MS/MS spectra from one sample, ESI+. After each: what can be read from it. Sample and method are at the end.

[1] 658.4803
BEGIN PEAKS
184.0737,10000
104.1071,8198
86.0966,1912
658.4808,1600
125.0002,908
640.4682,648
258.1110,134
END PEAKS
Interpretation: Level 3: PC O-28:3 | C36H68NO7P | [M+H]+.
Assigned peaks: m/z 86.0966 C5H12N+; m/z 104.1071 C5H14NO+; m/z 125.0002 C2H6O4P+; m/z 184.0737 C5H15NO4P+; m/z 658.4808 C36H69NO7P+ precursor

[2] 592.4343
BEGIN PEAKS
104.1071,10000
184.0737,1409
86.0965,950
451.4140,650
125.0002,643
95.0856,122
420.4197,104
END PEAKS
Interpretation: The ion is C31H63NO7P+. Likely class: Glycerophospholipids.
Assigned peaks: m/z 86.0965 C5H12N+; m/z 104.1071 C5H14NO+; m/z 125.0002 C2H6O4P+; m/z 184.0737 C5H15NO4P+; m/z 451.4140 C29H55O3+

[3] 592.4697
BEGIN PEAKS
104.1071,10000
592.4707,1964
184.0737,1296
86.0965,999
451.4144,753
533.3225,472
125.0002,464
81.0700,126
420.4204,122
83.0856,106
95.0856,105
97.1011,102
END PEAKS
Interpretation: Lipid LPC O-24:1 (C32H66NO6P, [M+H]+), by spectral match. Double-bond position and branching are not determined. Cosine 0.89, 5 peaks.
Assigned peaks: m/z 86.0965 C5H12N+; m/z 97.1011 C7H13+; m/z 104.1071 C5H14NO+; m/z 125.0002 C2H6O4P+; m/z 184.0737 C5H15NO4P+; m/z 592.4707 C32H67NO6P+ precursor

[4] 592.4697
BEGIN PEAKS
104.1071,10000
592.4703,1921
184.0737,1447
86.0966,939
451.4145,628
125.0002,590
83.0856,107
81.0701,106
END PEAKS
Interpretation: Lipid LPC O-24:1 (C32H66NO6P, [M+H]+); chains and positions are not fixed.
Assigned peaks: m/z 86.0966 C5H12N+; m/z 104.1071 C5H14NO+; m/z 125.0002 C2H6O4P+; m/z 184.0737 C5H15NO4P+; m/z 451.4145 C29H55O3+; m/z 592.4703 C32H67NO6P+ precursor

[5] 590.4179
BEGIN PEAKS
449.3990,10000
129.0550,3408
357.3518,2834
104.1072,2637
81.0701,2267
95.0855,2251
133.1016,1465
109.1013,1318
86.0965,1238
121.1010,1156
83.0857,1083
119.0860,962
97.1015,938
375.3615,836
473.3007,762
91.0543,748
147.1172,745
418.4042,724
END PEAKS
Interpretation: Ion C31H61NO7P+, likely [M+H]+ of C31H60NO7P; structure open. Likely class: Glycerophospholipids.
Assigned peaks: m/z 81.0701 C6H9+; m/z 83.0857 C6H11+; m/z 86.0965 C5H12N+; m/z 91.0543 C7H7+; m/z 95.0855 C7H11+; m/z 97.1015 C7H13+; m/z 104.1072 C5H14NO+; m/z 109.1013 C8H13+; m/z 119.0860 C9H11+; m/z 121.1010 C9H13+; m/z 129.0550 C6H9O3+; m/z 133.1016 C10H13+; m/z 147.1172 C11H15+; m/z 357.3518 C26H45+; m/z 418.4042 C28H52NO+; m/z 449.3990 C29H53O3+

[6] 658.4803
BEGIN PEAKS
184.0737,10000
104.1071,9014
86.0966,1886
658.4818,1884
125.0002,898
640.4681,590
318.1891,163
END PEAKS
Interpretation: [M+H]+ of PC O-28:3, C36H68NO7P (rule-based lipid annotation).
Assigned peaks: m/z 86.0966 C5H12N+; m/z 104.1071 C5H14NO+; m/z 125.0002 C2H6O4P+; m/z 184.0737 C5H15NO4P+; m/z 658.4818 C36H69NO7P+ precursor

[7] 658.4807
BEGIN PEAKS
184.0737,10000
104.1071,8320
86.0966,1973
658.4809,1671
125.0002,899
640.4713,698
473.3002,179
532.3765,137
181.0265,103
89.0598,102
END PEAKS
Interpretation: ether phosphatidylcholine; PC O-28:3; C36H68NO7P; [M+H]+. Only the total of carbons and double bonds is known.
Assigned peaks: m/z 86.0966 C5H12N+; m/z 104.1071 C5H14NO+; m/z 125.0002 C2H6O4P+; m/z 184.0737 C5H15NO4P+; m/z 640.4713 C36H67NO6P+ loss of H2O; m/z 658.4809 C36H69NO7P+ precursor

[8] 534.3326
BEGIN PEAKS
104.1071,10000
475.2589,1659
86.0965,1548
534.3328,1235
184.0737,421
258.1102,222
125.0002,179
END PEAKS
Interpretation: The ion is C25H54KNO6P+. Likely class: Glycerophospholipids. This ion alone may not settle the call.
Assigned peaks: m/z 86.0965 C5H12N+; m/z 104.1071 C5H14NO+; m/z 475.2589 C22H45KO6P+ loss of C3H9N; m/z 534.3328 C25H54KNO6P+ precursor

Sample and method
Instrument: Q Exactive
Study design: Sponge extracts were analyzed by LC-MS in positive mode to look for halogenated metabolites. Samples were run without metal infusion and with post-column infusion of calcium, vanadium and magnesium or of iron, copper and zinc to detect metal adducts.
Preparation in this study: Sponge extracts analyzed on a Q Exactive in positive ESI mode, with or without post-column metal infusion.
Material: sponge extract
Method: positive mode, no metal infusion
Title: 06102022 QE pos-mode
